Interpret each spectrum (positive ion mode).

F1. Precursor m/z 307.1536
1) 55.054 <13>
2) 175.039 <118> [C10H7O3+ loss of C7H16O2]
3) 187.039 <42>
4) 189.055 <25>
5) 201.054 <17>
6) 261.149 <19>
7) 271.133 <121> [C17H19O3+ loss of 2 H2O]
8) 289.144 <1000> [C17H21O4+ loss of H2O]
9) 290.147 <11>
What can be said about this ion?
Ion C17H23O5+, likely [M+H]+ of C17H22O5; structure open. Confidence 0.96. Eluted at 6.3 min.

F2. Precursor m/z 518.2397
1) 40.960 <12>
2) 88.074 <10>
3) 185.108 <11>
4) 201.103 <24>
5) 213.102 <390> [C13H13N2O+]
6) 228.079 <26>
7) 440.171 <1000> [C25H22N5O3+ loss of C3H10O2]
8) 441.172 <19>
9) 458.182 <20>
10) 500.228 <169> [C28H30N5O4+ loss of H2O]
11) 518.239 <90> [C28H32N5O5+ (precursor)]
Identity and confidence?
Ion C28H32N5O5+, likely [M+H]+ of C28H31N5O5; structure open. Confidence 0.97. Eluted at 6.3 min.

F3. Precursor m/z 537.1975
1) 174.055 <95> [C10H8NO2+]
2) 192.063 <27>
3) 197.106 <100>
4) 213.103 <154>
5) 225.101 <142> [C14H13N2O+]
6) 234.076 <1000> [C12H12NO4+]
7) 235.079 <20>
8) 242.128 <393> [C14H16N3O+]
9) 286.119 <117> [C15H16N3O3+]
10) 287.104 <29>
11) 304.130 <20>
12) 385.164 <25>
13) 397.166 <61> [C24H21N4O2+ loss of C3H8O6]
14) 457.185 <27>
15) 475.197 <826> [C26H27N4O5+ loss of CH2O3]
16) 519.186 <91> [C27H27N4O7+ loss of H2O]
17) 520.192 <47>
18) 537.195 <125> [C27H29N4O8+ (precursor)]
Annotation?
Ion C27H29N4O8+, likely [M+H]+ of C27H28N4O8; structure open. Confidence 0.96. Eluted at 6.3 min.

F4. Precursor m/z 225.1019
1) 57.033 <53> [C3H5O+ loss of C11H8N2]
2) 115.054 <211> [C9H7+ loss of C5H6N2O]
3) 140.049 <80> [C10H6N+ loss of C4H7NO]
4) 141.056 <28>
5) 142.064 <50>
6) 152.062 <52>
7) 167.059 <44>
8) 168.068 <120> [C11H8N2+•]
9) 169.076 <469> [C11H9N2+ loss of C3H4O]
10) 178.066 <34>
11) 179.071 <60>
12) 180.080 <70> [C13H10N+ loss of CH3NO]
13) 182.083 <33>
14) 192.063 <21>
15) 195.091 <39>
16) 205.076 <479>
17) 206.084 <1000> [C14H10N2+•]
18) 207.091 <64> [C14H11N2+ loss of H2O]
Which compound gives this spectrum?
Ion formula C14H13N2O+; adduct and structure open. Possibly formed in the source. Confidence 1.00. Eluted at 6.3 min.

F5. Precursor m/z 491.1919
1) 58.065 <40>
2) 70.065 <42> [C4H8N+]
3) 167.060 <93> [C11H7N2+]
4) 171.054 <44>
5) 183.092 <987> [C12H11N2+]
6) 184.076 <51> [C12H10NO+]
7) 185.071 <150> [C11H9N2O+]
8) 185.107 <458> [C12H13N2+]
9) 197.108 <265> [C13H13N2+]
10) 207.092 <48> [C14H11N2+]
11) 213.066 <52> [C12H9N2O2+]
12) 213.102 <134> [C13H13N2O+]
13) 225.102 <447> [C14H13N2O+]
14) 241.061 <67> [C13H9N2O3+]
15) 257.128 <1000> [C15H17N2O2+]
16) 284.118 <122> [C19H14N3+]
17) 285.123 <81> [C16H17N2O3+]
18) 427.175 <182> [C25H23N4O3+ loss of CH2O2 + H2O]
Which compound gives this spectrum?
Ion C26H27N4O6+, likely [M+H]+ of C26H26N4O6; structure open. Likely class: Carboxylic acids and derivatives. Confidence 0.99. Eluted at 6.3 min.

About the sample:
Sample origin: Penicillium atrosanguineum
MS platform: 6545 Q-TOF LC/MS
Preparation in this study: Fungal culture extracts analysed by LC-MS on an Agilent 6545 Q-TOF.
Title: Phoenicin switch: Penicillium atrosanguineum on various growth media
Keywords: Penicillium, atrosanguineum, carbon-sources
